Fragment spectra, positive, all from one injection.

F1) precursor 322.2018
287.1646 1000 = C18H23O3+ / 305.1746 343 = C18H25O4+ / 322.2026 156 = C18H28NO4+ precursor / 199.1693 92 / 119.0857 78 = C9H11+ / 187.1121 73 = C13H15O+ / 227.1434 67 = C16H19O+ / 241.1589 65 = C17H21O+ / 269.1541 60 = C18H21O2+ / 259.1695 58 = C17H23O2+ / 83.0495 42 / 305.1394 40 / 189.1276 40 = C13H17O+ / 173.0965 35
-> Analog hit: Psilostachyin B | C=C1C(=O)OC2C1CCC(C)=C1CCC(=O)OC12C | [M+NH4]+ | delta +42.0470 | +C3H6. Likely C18H24O4, observed as [M+NH4]+. The formula is firmer than the structure. It comes off at 501 s.

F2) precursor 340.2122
305.1747 1000 = C18H25O4+ / 323.1859 492 = C18H27O5+ / 277.1800 233 = C17H25O3+ / 245.1537 210 = C16H21O2+ / 287.1639 190 = C18H23O3+ / 259.1692 144 = C17H23O2+ / 137.0963 144 = C9H13O+ / 229.1589 140 = C16H21O+ / 323.1492 133 / 151.1121 107 = C10H15O+ / 273.1490 106 = C17H21O3+ / 278.1909 105 / 277.1440 99 = C16H21O4+ / 305.1383 99
-> C18H30NO5+; most likely C18H26O5 as [M+NH4]+. No structure assigned. Estimated probability 0.98. It comes off at 501 s.

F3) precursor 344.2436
291.1957 1000 = C18H27O3+ / 241.2361 667 / 109.0650 482 = C7H9O+ / 240.2326 229 = C15H30NO+ / 123.0806 228 = C8H11O+ / 153.0914 227 = C9H13O2+ / 309.2066 205 = C18H29O4+ / 263.2007 191 = C17H27O2+ / 95.0857 175 = C7H11+ / 273.1848 137 = C18H25O2+ / 327.2177 129 = C18H31O5+ / 295.1184 110 / 135.1170 105 = C10H15+ / 97.0651 103 = C6H9O+
-> The ion is C18H34NO5+. Estimated probability 1.00. It comes off at 502 s.

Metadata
Source given for the study: Ocean Environmental Samples
MS platform: Q Exactive
Study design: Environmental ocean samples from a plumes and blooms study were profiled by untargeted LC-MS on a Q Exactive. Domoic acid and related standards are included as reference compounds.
Method: Q Exactive LC-MS
Study: 220420 PlumesBlooms EnvMetabOrbi
Tags: Ocean
